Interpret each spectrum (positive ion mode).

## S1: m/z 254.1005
[172.0974,100] (C8H14NO3+), [254.1003,25] (precursor), [173.0989,13], [194.0792,5] (C8H13NNaO3+), [186.1102,5], [112.0748,4], [174.0995,2], [158.0809,2]
Call: Likely formula C10H17NO5 ([M+Na]+, ion C10H17NNaO5+). Class: Carboxylic acids and derivatives. Confidence 0.91. Elutes at 737 s.
Possible structures for C10H17NO5 [M+Na]+ (probability): 0.42 2-[acetyl(2-acetyloxyethyl)amino]ethyl acetate, CC(=O)OCCN(CCOC(C)=O)C(C)=O; 0.04 (2-acetamido-3-acetyloxybutyl) acetate, CC(=O)NC(COC(C)=O)C(C)OC(C)=O; 0.03 CC(=O)OCC(COC(C)=O)N(C)C(C)=O (in silico); 0.51 other

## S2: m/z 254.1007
[172.0973,100] (C8H14NO3+), [254.0999,23] (precursor), [173.1000,13], [194.0782,5] (C8H13NNaO3+), [186.1135,4]
Call: Likely formula C10H17NO5 ([M+Na]+, ion C10H17NNaO5+). Class: Carboxylic acids and derivatives. Confidence 0.91. Elutes at 609 s.
Possible structures for C10H17NO5 [M+Na]+ (probability): 0.42 2-[acetyl(2-acetyloxyethyl)amino]ethyl acetate, CC(=O)OCCN(CCOC(C)=O)C(C)=O; 0.04 (2-acetamido-3-acetyloxybutyl) acetate, CC(=O)NC(COC(C)=O)C(C)OC(C)=O; 0.03 CC(=O)OCC(COC(C)=O)N(C)C(C)=O (in silico); 0.51 other

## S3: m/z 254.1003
[172.0970,100] (C8H14NO3+), [254.0995,30] (precursor), [173.0999,15], [194.0789,14] (C8H13NNaO3+), [186.1100,4], [195.0829,4], [101.0602,4], [158.0841,3], [112.0750,2], [196.1167,2]
Call: Likely formula C10H17NO5 ([M+Na]+, ion C10H17NNaO5+). Class: Carboxylic acids and derivatives. Confidence 0.91. Elutes at 706 s.
Possible structures for C10H17NO5 [M+Na]+ (probability): 0.42 2-[acetyl(2-acetyloxyethyl)amino]ethyl acetate, CC(=O)OCCN(CCOC(C)=O)C(C)=O; 0.04 (2-acetamido-3-acetyloxybutyl) acetate, CC(=O)NC(COC(C)=O)C(C)OC(C)=O; 0.03 CC(=O)OCC(COC(C)=O)N(C)C(C)=O (in silico); 0.51 other

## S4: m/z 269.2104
[155.1073,100] (C9H15O2+), [223.2057,54] (C15H27O+), [141.1272,23] (C9H17O+), [224.2081,14], [251.2023,11], [113.0969,8] (C7H13O+), [156.1101,7], [205.1938,6] (C15H25+), [233.1871,5], [157.1139,4], [195.1394,4], [186.1093,3], [123.1162,3], [121.0995,2]
Call: Ion formula C16H29O3+; adduct and structure open. Confidence 0.95. Elutes at 292 s.

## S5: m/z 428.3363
[368.3169,100] (C22H42NO3+), [369.3201,38], [266.2833,29] (C18H36N+), [308.2926,13] (C20H38NO+), [284.2958,8] (C18H38NO+), [309.2953,8], [267.2877,7], [326.3071,7] (C20H40NO2+), [386.3282,7] (C22H44NO4+), [370.3206,7], [109.1012,6] (C8H13+), [95.0852,4], [428.3422,3], [369.2731,2]
Call: Likely formula C24H45NO5 ([M+H]+, ion C24H46NO5+). Class: Carboxylic acids and derivatives. Confidence 0.99. Elutes at 524 s.
Possible structures for C24H45NO5 [M+H]+ (probability): 0.41 [(2S,3R)-2-acetamido-3-acetyloxyoctadecyl] acetate, CCCCCCCCCCCCCCCC(OC(C)=O)C(COC(C)=O)NC(C)=O; 0.08 [2-acetamido-2-(acetyloxymethyl)heptadecyl] acetate, CCCCCCCCCCCCCCCC(COC(C)=O)(COC(C)=O)NC(C)=O; 0.06 CC(=O)NC(CCC(C)CCCC(C)CCCC(C)C)(COC(C)=O)COC(C)=O; 0.45 other

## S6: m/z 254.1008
[172.0974,100] (C8H14NO3+), [254.1004,36] (precursor), [173.1013,13], [194.0781,8] (C8H13NNaO3+), [186.1132,8] (C9H16NO3+), [180.0631,4], [156.0484,3]
Call: Likely formula C10H17NO5 ([M+Na]+, ion C10H17NNaO5+). Class: Carboxylic acids and derivatives. Confidence 0.91. Elutes at 672 s.
Possible structures for C10H17NO5 [M+Na]+ (probability): 0.42 2-[acetyl(2-acetyloxyethyl)amino]ethyl acetate, CC(=O)OCCN(CCOC(C)=O)C(C)=O; 0.04 (2-acetamido-3-acetyloxybutyl) acetate, CC(=O)NC(COC(C)=O)C(C)OC(C)=O; 0.03 CC(=O)OCC(COC(C)=O)N(C)C(C)=O (in silico); 0.51 other

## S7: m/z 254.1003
[172.0973,100] (C8H14NO3+), [254.0995,25] (precursor), [173.0984,17], [194.0807,7] (C10H12NO3+), [187.1156,4], [101.0627,3], [186.1104,3], [112.0753,3], [252.1339,2]
Call: Likely formula C10H17NO5 ([M+Na]+, ion C10H17NNaO5+). Class: Carboxylic acids and derivatives. Confidence 0.91. Elutes at 735 s.
Possible structures for C10H17NO5 [M+Na]+ (probability): 0.42 2-[acetyl(2-acetyloxyethyl)amino]ethyl acetate, CC(=O)OCCN(CCOC(C)=O)C(C)=O; 0.04 (2-acetamido-3-acetyloxybutyl) acetate, CC(=O)NC(COC(C)=O)C(C)OC(C)=O; 0.03 CC(=O)OCC(COC(C)=O)N(C)C(C)=O (in silico); 0.51 other

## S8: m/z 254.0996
[172.0964,100] (C8H14NO3+), [254.1002,21] (precursor), [173.1005,13], [194.0767,9], [186.1126,4] (C9H16NO3+), [174.1072,3]
Call: Likely formula C10H17NO5 ([M+Na]+, ion C10H17NNaO5+). Class: Carboxylic acids and derivatives. Confidence 0.91. Elutes at 705 s.
Possible structures for C10H17NO5 [M+Na]+ (probability): 0.42 2-[acetyl(2-acetyloxyethyl)amino]ethyl acetate, CC(=O)OCCN(CCOC(C)=O)C(C)=O; 0.04 (2-acetamido-3-acetyloxybutyl) acetate, CC(=O)NC(COC(C)=O)C(C)OC(C)=O; 0.03 CC(=O)OCC(COC(C)=O)N(C)C(C)=O (in silico); 0.51 other

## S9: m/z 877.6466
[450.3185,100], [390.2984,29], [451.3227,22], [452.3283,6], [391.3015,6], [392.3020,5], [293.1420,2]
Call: Ion formula C48H90N2NaO10+; adduct and structure open. Class: Carboxylic acids and derivatives. Confidence 0.99. Elutes at 527 s.

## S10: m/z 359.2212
[109.1012,100] (C8H13+), [189.0912,51] (C12H13O2+), [359.2185,37] (precursor), [161.0952,27] (C11H13O+), [137.0954,17] (C9H13O+), [146.0717,16] (C10H10O+•), [341.2112,10] (C22H29O3+), [105.0694,10] (C8H9+), [127.1089,8], [145.1009,8] (C11H13+), [133.0994,8], [135.0849,8], [143.0889,7], [121.0648,7] (C8H9O+)
Call: Ion formula C22H31O4+; adduct and structure open. Confidence 1.00. Elutes at 203 s.

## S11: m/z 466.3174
[412.2853,100] (C26H38NO3+), [430.2964,49] (C26H40NO4+), [413.2891,28], [337.2523,26] (C24H33O+), [431.2982,14], [319.2412,12] (C24H31+), [227.1434,11] (C16H19O+), [199.1479,11] (C15H19+), [448.3055,10] (C26H42NO5+), [209.1328,10] (C16H17+), [213.1637,9] (C16H21+), [338.2568,7], [211.1485,7] (C16H19+), [185.1322,7] (C14H17+)
Call: C26H43NO6, seen as [M+H]+. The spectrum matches glycocholic acid, CC(CCC(O)=NCC(=O)O)C1CCC2C3C(O)CC4CC(O)CCC4(C)C3CC(O)C12C (MSI level 2). (Lipids and lipid-like molecules > Steroids and steroid derivatives). Elutes at 182 s.

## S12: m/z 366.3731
[366.3723,100] (precursor), [349.3455,28] (C24H45O+), [331.3365,12] (C24H43+), [226.2166,10] (C14H28NO+), [282.3143,9] (C19H40N+), [326.3394,8] (C21H44NO+), [97.1025,8], [364.2364,7], [142.1234,7] (C8H16NO+), [156.1383,6] (C9H18NO+), [350.3547,6], [121.1040,6], [111.1164,6] (C8H15+), [135.1141,6]
Call: [M+H]+ of FA 24:1 amide, C24H47NO. Confidence 1.00. Elutes at 661 s.

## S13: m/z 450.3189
[450.3179,100] (precursor), [390.2969,17] (C22H41NNaO3+), [266.2826,5] (C18H36N+), [391.2992,4], [227.0901,3], [368.3175,3] (C22H42NO3+), [308.3028,2], [409.1945,2]
Call: Likely formula C24H45NO5 ([M+Na]+, ion C24H45NNaO5+). Class: Carboxylic acids and derivatives. Confidence 0.97. Elutes at 524 s.
Possible structures for C24H45NO5 [M+Na]+ (probability): 0.48 [(2S,3R)-2-acetamido-3-acetyloxyoctadecyl] acetate, CCCCCCCCCCCCCCCC(OC(C)=O)C(COC(C)=O)NC(C)=O; 0.17 CC(=O)NC(CCC(C)CCCC(C)CCCC(C)C)(COC(C)=O)COC(C)=O; 0.35 other

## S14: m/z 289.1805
[289.1792,100] (precursor), [233.1178,64] (C14H17O3+), [271.1689,30] (C18H23O2+), [109.0657,25] (C7H9O+), [234.1202,22], [215.1066,20] (C14H15O2+), [161.0977,12], [145.1006,12] (C11H13+), [272.1749,11], [187.1114,11] (C13H15O+), [173.0959,10] (C12H13O+), [147.0814,10] (C10H11O+), [191.1069,9] (C12H15O2+), [151.0737,9]
Call: Ion formula C18H25O3+; adduct and structure open. Confidence 1.00. Elutes at 180 s.

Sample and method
Organism: Cyanobacteria
Mass spectrometer: maXis
Dataset: Cyanobacteria Plate 32 33 34
